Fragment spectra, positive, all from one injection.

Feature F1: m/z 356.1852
vs >60%: m/z 356.1851 [C21H26NO4+ (precursor)]
s 25-60%: m/z 178.0860 [C10H12NO2+ (C11H14O2 lost)]
m 5-25%: m/z 151.0752 [C9H11O2+]
w <5%: m/z 91.0541 [C7H7+], 119.0491 [C8H7O+], 136.0517, 163.0628, 164.0829, 165.0908 [C10H13O2+ (C11H13NO2 lost)], 179.1063 [C11H15O2+ (C10H11NO2 lost)], 190.0862 [C11H12NO2+ (C10H14O2 lost)], 191.0939, 192.1015 [C11H14NO2+ (C10H12O2 lost)], 204.1016, 205.1101, 206.1173 [C12H16NO2+ (C9H10O2 lost)], 218.1171, 308.1272, 326.1393 [C19H20NO4+ (C2H6 lost)], 340.1538 [C20H22NO4+ (CH4 lost)], 341.1618
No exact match. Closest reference: Isocorypalmine, COc1cc2c(cc1O)C1Cc3ccc(OC)c(OC)c3CN1CC2 ([M+H]+ 342.1700), shifted by +14.0157 (+CH2). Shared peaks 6, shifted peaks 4. That gives C21H25NO4 ([M+H]+). The scaffold is a hypothesis. Retention 3.8 min.

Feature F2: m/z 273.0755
vs >60%: m/z 273.0754 [C15H13O5+ (precursor)]
s 25-60%: m/z 189.0543 [C11H9O3+ (C4H4O2 lost)], 217.0857 [C13H13O3+ (C2O2 lost)]
m 5-25%: m/z 137.0231 [C7H5O3+ (C8H8O2 lost)], 163.0387 [C9H7O3+ (C6H6O2 lost)], 203.0699 [C12H11O3+ (C3H2O2 lost)], 215.0699 [C13H11O3+ (C2H2O2 lost)], 227.0699 [C14H11O3+ (CH2O2 lost)], 245.0806 [C14H13O4+ (CO lost)]
w <5%: m/z 131.0489 [C9H7O+ (C6H6O4 lost)], 135.0441, 145.0282, 159.0436 [C10H7O2+ (C5H6O3 lost)], 169.0647, 175.0389, 181.0645, 185.0595, 187.0390 [C11H7O3+ (C4H6O2 lost)], 199.0749 [C13H11O2+ (C2H2O3 lost)], 212.0468, 255.0648 [C15H11O4+ (H2O lost)], 258.0520
Ion formula C15H13O5+; adduct and structure open. Retention 3.9 min.

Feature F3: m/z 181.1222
vs >60%: m/z 107.0855 [C8H11+ (C3H6O2 lost)]
s 25-60%: m/z 79.0544 [C6H7+ (C5H10O2 lost)], 81.0700 [C6H9+ (C5H8O2 lost)], 83.0492 [C5H7O+ (C6H10O lost)], 93.0699 [C7H9+ (C4H8O2 lost)], 97.1011 [C7H13+ (C4H4O2 lost)], 125.0960 [C8H13O+ (C3H4O lost)], 135.1167 [C10H15+ (CH2O2 lost)], 137.0961 [C9H13O+ (C2H4O lost)], 181.1221 [C11H17O2+ (precursor)]
m 5-25%: m/z 84.9597, 95.0855 [C7H11+ (C4H6O2 lost)], 97.0648 [C6H9O+ (C5H8O lost)], 105.0697 [C8H9+ (C3H8O2 lost)], 109.0648 [C7H9O+ (C4H8O lost)], 109.1013 [C8H13+ (C3H4O2 lost)], 121.1011 [C9H13+ (C2H4O2 lost)], 123.0804 [C8H11O+ (C3H6O lost)], 139.1116 [C9H15O+ (C2H2O lost)], 140.0682, 145.1011 [C11H13+ (2 H2O lost)], 163.1116 [C11H15O+ (H2O lost)]
Ion formula C11H17O2+; adduct and structure open. Retention 3.5 min.

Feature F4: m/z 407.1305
vs >60%: m/z 347.1096 [C16H20NaO7+ (C2H4O2 lost)], 407.1302 [C18H24NaO9+ (precursor)]
s 25-60%: m/z 287.0882 [C14H16NaO5+ (C4H8O4 lost)]
m 5-25%: m/z 95.0491 [C6H7O+], 135.0030, 163.0753 [C10H11O2+], 223.0979
w <5%: m/z 135.0799, 245.0796 [C14H13O4+ (C4H11NaO5 lost)], 309.1860
Likely formula C18H24O9 ([M+Na]+, ion C18H24NaO9+). Class: Carboxylic acids and derivatives. Retention 4.1 min.
Ranked candidates for C18H24O9 [M+Na]+: CC(=O)OC(C)C(C=CC(O)C(OC(C)=O)C1CC=CC(=O)O1)OC(C)=O (in silico) 0.08; CC(=O)OC(C)C(C=CC(OC(C)=O)C(O)C1CC=CC(=O)O1)OC(C)=O (in silico) 0.04; something else 0.88

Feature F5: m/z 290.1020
vs >60%: m/z 273.0754 [C15H13O5+ (NH3 lost)]
m 5-25%: m/z 189.0544 [C11H9O3+ (C4H7NO2 lost)], 203.0702 [C12H11O3+ (C3H5NO2 lost)], 217.0858 [C13H13O3+ (C2H3NO2 lost)], 227.0703 [C14H11O3+ (CH5NO2 lost)], 245.0807 [C14H13O4+ (CH3NO lost)]
w <5%: m/z 90.9766, 215.0703 [C13H11O3+ (C2H5NO2 lost)]
Likely formula C15H12O5 ([M+NH4]+, ion C15H16NO5+). Class: Coumarins and derivatives. Retention 3.9 min.
Ranked candidates for C15H12O5 [M+NH4]+: 7-methoxy-8-(3-methyl-5-oxo-2H-furan-4-yl)chromen-2-one, COc1ccc2ccc(=O)oc2c1C1=C(C)COC1=O 0.39; 7-methoxy-8-(4-methyl-5-oxo-2H-furan-3-yl)chromen-2-one, COc1ccc2ccc(=O)oc2c1C1=C(C)C(=O)OC1 0.18; 7-methoxy-6-(4-methyl-5-oxo-2H-furan-2-yl)chromen-2-one, COc1cc2oc(=O)ccc2cc1C1C=C(C)C(=O)O1 0.04; something else 0.39

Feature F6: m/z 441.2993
vs >60%: m/z 173.1323 [C13H17+], 329.2106 [C21H29O3+ (C7H12O lost)], 441.2995 [C28H41O4+ (precursor)]
s 25-60%: m/z 111.0803 [C7H11O+], 311.1999 [C21H27O2+ (C7H14O2 lost)], 353.2103 [C23H29O3+ (C5H12O lost)], 423.2895 [C28H39O3+ (H2O lost)]
m 5-25%: m/z 83.0857 [C6H11+], 95.0854 [C7H11+], 113.0961 [C7H13O+], 131.0855 [C10H11+], 145.1011 [C11H13+], 191.1065 [C12H15O2+], 215.1789 [C16H23+], 233.1898 [C16H25O+], 253.1585 [C18H21O+ (C10H20O3 lost)], 283.1683 [C19H23O2+ (C9H18O2 lost)], 293.1899 [C21H25O+ (C7H16O3 lost)], 301.1793 [C19H25O3+ (C9H16O lost)], 331.2259 [C21H31O3+ (C7H10O lost)], 339.1954 [C22H27O3+ (C6H14O lost)], 371.2206 [C23H31O4+ (C5H10 lost)]
Ion formula C28H41O4+; adduct and structure open. Retention 3.9 min.

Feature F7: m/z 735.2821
vs >60%: m/z 319.1149 [C15H20NaO6+], 379.1359 [C17H24NaO8+]
m 5-25%: m/z 111.0803 [C7H11O+], 149.0206 [C6H6NaO3+]
w <5%: m/z 81.0698, 193.0473
Ion formula C34H48NaO16+; adduct and structure open. Retention 4.1 min.

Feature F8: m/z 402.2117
vs >60%: m/z 111.0804 [C7H11O+]
m 5-25%: m/z 79.0544 [C6H7+], 81.0699 [C6H9+], 95.0491 [C6H7O+], 97.0283 [C5H5O2+], 117.0698 [C9H9+], 145.0645 [C10H9O+], 163.0748 [C10H11O2+], 205.0849 [C12H13O3+ (C7H19NO5 lost)], 223.0974, 265.1074, 297.1335 [C15H21O6+ (C4H11NO2 lost)], 402.2115 [C19H32NO8+ (precursor)]
w <5%: m/z 79.9953, 80.0079, 159.0797 [C11H11O+], 179.0695, 187.0758 [C12H11O2+], 222.1342 [C9H20NO5+ (C10H12O3 lost)], 358.7170
Likely formula C19H28O8 ([M+NH4]+, ion C19H32NO8+). Class: Carboxylic acids and derivatives. Retention 4.1 min.
Ranked candidates for C19H28O8 [M+NH4]+: CCCC(=O)OC(C=CC(OC)C(O)C1CC=CC(=O)O1)C(C)OC(C)=O (in silico) 0.11; something else 0.89

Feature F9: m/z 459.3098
vs >60%: m/z 301.1794 [C19H25O3+ (C9H18O2 lost)], 329.2106 [C21H29O3+ (C7H14O2 lost)], 371.2210 [C23H31O4+ (C5H12O lost)], 441.2992 [C28H41O4+ (H2O lost)], 459.3095 [C28H43O5+ (precursor)]
s 25-60%: m/z 111.0802 [C7H11O+], 173.1321 [C13H17+], 311.2000 [C21H27O2+ (C7H16O3 lost)], 357.2054 [C22H29O4+ (C6H14O lost)]
m 5-25%: m/z 83.0855 [C6H11+], 95.0854 [C7H11+], 113.0959 [C7H13O+], 123.0803 [C8H11O+], 141.1272 [C9H17O+], 173.0961 [C12H13O+], 179.1426 [C12H19O+], 283.1686 [C19H23O2+ (C9H20O3 lost)], 293.1896, 339.1949, 347.2213 [C21H31O4+ (C7H12O lost)], 353.2110, 423.2890 [C28H39O3+ (2 H2O lost)]
Ion formula C28H43O5+; adduct and structure open. Class: Steroids and steroid derivatives. Retention 3.9 min.

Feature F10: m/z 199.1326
vs >60%: m/z 107.0854 [C8H11+ (C3H8O3 lost)], 125.0961 [C8H13O+ (C3H6O2 lost)]
s 25-60%: m/z 79.0544 [C6H7+ (C5H12O3 lost)], 81.0700 [C6H9+ (C5H10O3 lost)], 97.1012 [C7H13+ (C4H6O3 lost)]
m 5-25%: m/z 83.0492 [C5H7O+ (C6H12O2 lost)], 85.0648 [C5H9O+ (C6H10O2 lost)], 93.0699 [C7H9+ (C4H10O3 lost)], 95.0853 [C7H11+ (C4H8O3 lost)], 121.1010 [C9H13+ (C2H6O3 lost)], 125.0025, 135.1168 [C10H15+ (CH2O2 + H2O lost)], 139.1117 [C9H15O+ (C2H4O2 lost)], 153.1275 [C10H17O+ (CH2O2 lost)], 163.1117 [C11H15O+ (2 H2O lost)], 181.1221 [C11H17O2+ (H2O lost)]
w <5%: m/z 83.0856 [C6H11+ (C5H8O3 lost)], 106.9920, 137.0962 [C9H13O+ (C2H6O2 lost)], 143.0701, 158.0024, 199.1306 [C11H19O3+ (precursor)]
Ion formula C11H19O3+; adduct and structure open. Retention 3.5 min.

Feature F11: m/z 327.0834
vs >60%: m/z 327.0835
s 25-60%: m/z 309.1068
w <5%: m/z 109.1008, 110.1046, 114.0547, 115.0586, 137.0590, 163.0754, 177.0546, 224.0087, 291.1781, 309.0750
No confident match or formula. Retention 4.2 min.

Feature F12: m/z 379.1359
vs >60%: m/z 319.1149 [C15H20NaO6+ (C2H4O2 lost)], 379.1358 [C17H24NaO8+ (precursor)]
s 25-60%: m/z 111.0803 [C7H11O+]
m 5-25%: m/z 79.0543 [C6H7+], 81.0699 [C6H9+], 149.0207 [C6H6NaO3+], 287.0885 [C14H16NaO5+ (C3H8O3 lost)]
w <5%: m/z 95.0490, 97.0282, 117.0697, 145.0645, 163.0751, 193.0470, 205.0854, 223.0962, 259.0937 [C13H16NaO4+ (C4H8O4 lost)], 275.1248
Ion formula C17H24NaO8+; adduct and structure open. Class: Carboxylic acids and derivatives. Retention 4.0 min.

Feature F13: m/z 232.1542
vs >60%: m/z 132.1017 [C6H14NO2+ (C5H8O2 lost)], 172.1329 [C9H18NO2+ (C2H4O2 lost)]
m 5-25%: m/z 200.1277 [C10H18NO3+ (CH4O lost)], 232.1545 [C11H22NO4+ (precursor)]
w <5%: m/z 109.1010, 133.0168, 156.0253, 189.0098, 202.1221
Ion formula C11H22NO4+; adduct and structure open. Retention 4.2 min.

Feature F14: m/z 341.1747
vs >60%: m/z 107.0490 [C7H7O+], 167.0702 [C9H11O3+ (C12H14O lost)], 193.0856 [C11H13O3+ (C10H12O lost)]
s 25-60%: m/z 187.1114 [C13H15O+ (C8H10O3 lost)], 207.1014 [C12H15O3+ (C9H10O lost)]
m 5-25%: m/z 133.0645 [C9H9O+], 145.0642 [C10H9O+ (C11H16O3 lost)], 161.0600 [C10H9O2+ (C11H16O2 lost)], 175.0756 [C11H11O2+ (C10H14O2 lost)], 203.1054 [C13H15O2+ (C8H10O2 lost)], 221.1168 [C13H17O3+ (C8H8O lost)], 341.1731 [C21H25O4+ (precursor)]
w <5%: m/z 121.0644, 137.0602, 147.0806, 157.0649, 161.0956, 181.0850 [C10H13O3+ (C11H12O lost)], 189.0905 [C12H13O2+ (C9H12O2 lost)], 235.1321, 247.1358, 309.1467
Ion formula C21H25O4+; adduct and structure open. Retention 4.5 min.

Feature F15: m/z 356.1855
vs >60%: m/z 311.1275 [C19H19O4+ (C2H7N lost)], 356.1854 [C21H26NO4+ (precursor)]
s 25-60%: m/z 296.1040 [C18H16O4+•]
m 5-25%: m/z 237.0909 [C16H13O2+ (C5H13NO2 lost)], 279.1016 [C18H15O3+ (C3H11NO lost)], 280.1092, 313.1431 [C19H21O4+ (C2H5N lost)]
w <5%: m/z 248.0829, 250.0991, 251.1066, 264.0783, 265.0861, 281.0805, 281.1167, 298.1196
Ion formula C21H26NO4+; adduct and structure open. Retention 3.4 min.

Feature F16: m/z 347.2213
vs >60%: m/z 187.1115 [C13H15O+ (C8H16O3 lost)], 311.2001 [C21H27O2+ (2 H2O lost)], 329.2108 [C21H29O3+ (H2O lost)], 347.2212 [C21H31O4+ (precursor)]
s 25-60%: m/z 125.0959 [C8H13O+], 159.1164 [C12H15+ (C9H16O4 lost)], 173.0958 [C12H13O+ (C9H18O3 lost)], 191.1062 [C12H15O2+ (C9H16O2 lost)], 293.1896 [C21H25O+ (3 H2O lost)]
m 5-25%: m/z 121.1010 [C9H13+], 131.0854 [C10H11+], 133.1009 [C10H13+], 135.1167 [C10H15+], 145.1008 [C11H13+], 147.0799 [C10H11O+], 151.1117 [C10H15O+ (C11H16O3 lost)], 169.1013 [C13H13+ (C8H18O4 lost)], 171.0802 [C12H11O+ (C9H20O3 lost)], 173.1322 [C13H17+ (C8H14O4 lost)], 205.1220 [C13H17O2+ (C8H14O2 lost)], 253.1586 [C18H21O+ (C3H10O3 lost)], 269.1896 [C19H25O+ (C2H6O3 lost)]
Ion formula C21H31O4+; adduct and structure open. Retention 3.9 min.

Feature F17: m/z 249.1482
vs >60%: m/z 249.1482 [C15H21O3+ (precursor)]
s 25-60%: m/z 111.0803 [C7H11O+ (C8H10O2 lost)]
m 5-25%: m/z 157.1009 [C12H13+ (C3H8O3 lost)], 175.1115 [C12H15O+ (C3H6O2 lost)], 185.1321, 203.1427 [C14H19O+ (CH2O2 lost)], 231.1377 [C15H19O2+ (H2O lost)]
w <5%: m/z 93.0696 [C7H9+ (C8H12O3 lost)], 97.0646 [C6H9O+ (C9H12O2 lost)], 105.0698 [C8H9+ (C7H12O3 lost)], 107.0853 [C8H11+ (C7H10O3 lost)], 119.0852 [C9H11+ (C6H10O3 lost)], 131.0853 [C10H11+ (C5H10O3 lost)], 133.1009 [C10H13+ (C5H8O3 lost)], 135.0804 [C9H11O+ (C6H10O2 lost)], 147.1165 [C11H15+ (C4H6O3 lost)], 161.0963 [C11H13O+ (C4H8O2 lost)], 161.1322 [C12H17+ (C3H4O3 lost)], 175.1475, 176.1192, 189.1268, 234.1243
Level 3: related to the [M+H]+ ion of 8a-methyl-3,5-dimethylidene-dodecahydronaphtho[2,3-b]furan-2-one, C=C1C(=O)OC2CC3(C)CCCC(=C)C3CC12, with +O (+15.9949 Da). 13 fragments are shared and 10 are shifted. Ion C15H21O3+, neutral C15H20O3. The link is tentative. Retention 3.9 min.

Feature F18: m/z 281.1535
vs >60%: m/z 107.0490 [C7H7O+ (C12H14O lost)], 133.0646 [C9H9O+ (C10H12O lost)]
s 25-60%: m/z 147.0802 [C10H11O+ (C9H10O lost)], 187.1115 [C13H15O+ (C6H6O lost)]
m 5-25%: m/z 121.0646 [C8H9O+ (C11H12O lost)], 161.0958 [C11H13O+ (C8H8O lost)], 281.1522 [C19H21O2+ (precursor)]
w <5%: m/z 145.0644 [C10H9O+ (C9H12O lost)], 173.0964
Ion formula C19H21O2+; adduct and structure open. Retention 4.4 min.

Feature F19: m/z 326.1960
vs >60%: m/z 109.1011 [C8H13+], 114.0548 [C5H8NO2+], 326.1957 [C17H28NO5+ (precursor)]
s 25-60%: m/z 154.1224 [C9H16NO+ (C8H12O4 lost)], 290.1746 [C17H24NO3+ (2 H2O lost)]
m 5-25%: m/z 85.0283 [C4H5O2+], 88.0757 [C4H10NO+], 98.0600 [C5H8NO+], 109.0647 [C7H9O+], 111.1166 [C8H15+], 137.0595 [C8H9O2+ (C9H19NO3 lost)], 137.0959 [C9H13O+ (C8H15NO4 lost)], 142.0497 [C6H8NO3+ (C11H20O2 lost)], 152.0705 [C8H10NO2+ (C9H18O3 lost)], 154.0861 [C8H12NO2+ (C9H16O3 lost)], 166.1224 [C10H16NO+ (C7H12O4 lost)], 172.0965 [C8H14NO3+ (C9H14O2 lost)], 173.0805 [C8H13O4+ (C9H15NO lost)], 180.0652 [C9H10NO3+ (C8H18O2 lost)], 198.0758 [C9H12NO4+ (C8H16O lost)], 224.1643 [C13H22NO2+ (C4H6O3 lost)], 308.1852 [C17H26NO4+ (H2O lost)]
Ion formula C17H28NO5+; adduct and structure open. Retention 4.2 min.

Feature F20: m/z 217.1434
vs >60%: m/z 125.0960 [C8H13O+ (C3H8O3 lost)]
s 25-60%: m/z 81.0700 [C6H9+ (C5H12O4 lost)], 107.0855 [C8H11+ (C3H10O4 lost)], 181.1222 [C11H17O2+ (2 H2O lost)]
m 5-25%: m/z 79.0543 [C6H7+ (C5H14O4 lost)], 83.0492 [C5H7O+ (C6H14O3 lost)], 93.0698 [C7H9+ (C4H12O4 lost)], 97.0648 [C6H9O+ (C5H12O3 lost)], 97.1012 [C7H13+ (C4H8O4 lost)], 125.0597, 135.1167 [C10H15+ (CH6O4 lost)], 139.1116 [C9H15O+ (C2H6O3 lost)], 143.0702 [C7H11O3+ (C4H10O lost)], 163.1117 [C11H15O+ (3 H2O lost)]
w <5%: m/z 80.9480, 85.0648 [C5H9O+ (C6H12O3 lost)], 95.0855, 121.1011, 137.0959, 143.1064, 153.1272, 199.1326
Likely formula C11H20O4 ([M+H]+, ion C11H21O4+). Class: Oxolanes. Retention 3.5 min.
Ranked candidates for C11H20O4 [M+H]+: CCC(O)CC1CCC(C(C)C(=O)O)O1 0.21; CC(O)C(C)C1CCC(C(C)C(=O)O)O1 (in silico) 0.09; 4,6-dihydroxy-3,5,7,8-tetramethyloxocan-2-one, CC1OC(=O)C(C)C(O)C(C)C(O)C1C 0.05; 4-hydroxy-7-[(2R)-2-hydroxybutyl]-3-methyloxepan-2-one, CCC(O)CC1CCC(O)C(C)C(=O)O1 0.03; something else 0.62

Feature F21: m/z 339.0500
vs >60%: m/z 339.0497 [C18H11O7+ (precursor)]
m 5-25%: m/z 237.0544 [C15H9O3+ (C3H2O4 lost)], 253.0492 [C15H9O4+ (C3H2O3 lost)], 265.0493 [C16H9O4+ (C2H2O3 lost)], 293.0441 [C17H9O5+ (CH2O2 lost)], 321.0391
w <5%: m/z 163.0383, 165.0700, 181.0648, 193.0647 [C14H9O+ (C4H2O6 lost)], 199.0388 [C12H7O3+ (C6H4O4 lost)], 209.0600 [C14H9O2+ (C4H2O5 lost)], 221.0592 [C15H9O2+ (C3H2O5 lost)], 249.0542 [C16H9O3+ (C2H2O4 lost)], 251.0335, 255.0647 [C15H11O4+ (C3O3 lost)], 269.0434 [C15H9O5+ (C3H2O2 lost)], 277.0494 [C17H9O4+ (CH2O3 lost)], 283.0598 [C16H11O5+ (C2O2 lost)], 295.0606 [C17H11O5+ (CO2 lost)], 297.0394 [C16H9O6+ (C2H2O lost)], 311.0551 [C17H11O6+ (CO lost)]
Likely formula C18H10O7 ([M+H]+, ion C18H11O7+). Retention 3.7 min.

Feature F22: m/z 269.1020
vs >60%: m/z 153.0545 [C8H9O3+ (C5H8O3 lost)]
s 25-60%: m/z 237.0759 [C12H13O5+ (CH4O lost)], 269.1018 [C13H17O6+ (precursor)]
m 5-25%: m/z 127.0388 [C6H7O3+ (C7H10O3 lost)], 132.9868, 171.0290 [C7H7O5+ (C6H10O lost)], 185.0807 [C9H13O4+ (C4H4O2 lost)], 195.0282 [C9H7O5+ (C4H10O lost)], 195.0649 [C10H11O4+ (C3H6O2 lost)], 211.0601 [C10H11O5+ (C3H6O lost)]
Likely formula C13H16O6 ([M+H]+, ion C13H17O6+). Retention 3.6 min.

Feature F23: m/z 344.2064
vs >60%: m/z 109.1010 [C8H13+], 114.0549 [C5H8NO2+], 326.1957 [C17H28NO5+ (H2O lost)]
s 25-60%: m/z 154.1224 [C9H16NO+ (C8H14O5 lost)], 290.1748 [C17H24NO3+ (3 H2O lost)]
m 5-25%: m/z 88.0757 [C4H10NO+], 98.0598 [C5H8NO+], 109.0647 [C7H9O+], 111.1163 [C8H15+], 137.0598 [C8H9O2+], 137.0960 [C9H13O+], 142.0496 [C6H8NO3+], 152.0703 [C8H10NO2+ (C9H20O4 lost)], 154.0860 [C8H12NO2+ (C9H18O4 lost)], 155.0703 [C8H11O3+ (C9H19NO3 lost)], 166.1228 [C10H16NO+ (C7H14O5 lost)], 172.0962 [C8H14NO3+ (C9H16O3 lost)], 180.0650 [C9H10NO3+ (C8H20O3 lost)], 198.0760 [C9H12NO4+ (C8H18O2 lost)], 224.1645 [C13H22NO2+ (C4H8O4 lost)], 270.1693 [C14H24NO4+ (C3H6O2 lost)], 308.1848 [C17H26NO4+ (2 H2O lost)]
Formula C17H29NO6, ion [M+H]+. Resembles 3-hydroxy-6-[[(E)-3-hydroxy-2,4-dimethylhept-4-enoyl]amino]-2,4-dimethyl-5-oxohexanoic acid (CCC=C(C)C(O)C(C)C(=O)NCC(=O)C(C)C(O)C(C)C(=O)O) but not peak for peak; possibly an isomer. Compound class: Hydroxy acids and derivatives. Retention 4.2 min.

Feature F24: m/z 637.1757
vs >60%: m/z 313.0703 [C17H13O6+], 475.1229 [C23H23O11+ (C6H10O5 lost)]
m 5-25%: m/z 298.0468 [C16H10O6+•]
w <5%: m/z 85.0285 [C4H5O2+], 355.0809 [C19H15O7+]
[M+H]+ of Germanasim E (C29H32O16); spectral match. COc1c2c(cc3occ(-c4ccc(OC5OC(COC6OC(CO)C(O)C(O)C6O)C(O)C(O)C5O)cc4)c(=O)c13)OCO2 Regioisomers cannot be ruled out by MS2. Retention 3.9 min.

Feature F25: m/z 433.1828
vs >60%: m/z 301.1406 [C16H22NaO4+ (C5H8O4 lost)], 433.1828 [C21H30NaO8+ (precursor)]
s 25-60%: m/z 183.1165 [C14H15+]
m 5-25%: m/z 143.0853 [C11H11+], 201.1271 [C14H17O+], 211.1115 [C15H15O+], 229.1221 [C15H17O2+], 279.1588 [C16H23O4+ (C5H7NaO4 lost)]
w <5%: m/z 119.0854 [C9H11+], 123.0439, 131.0853, 135.0803, 145.1010, 147.0802, 155.0312 [C5H8NaO4+], 155.0853 [C12H11+], 157.1011, 168.0930, 171.0803, 171.1165, 173.1322, 243.1376
Ion formula C21H30NaO8+; adduct and structure open. Class: Prenol lipids. Retention 3.8 min.

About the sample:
Instrument: Q Exactive
Preparation in this study: NIH natural product mixture, reversed-phase LC-MS/MS on Q Exactive in data-dependent mode, positive mode, with post-column infusion of salt solution or water; triplicate injections.
Treatment: post-column sodium acetate
Material: NIH natural product standard mixture
Title: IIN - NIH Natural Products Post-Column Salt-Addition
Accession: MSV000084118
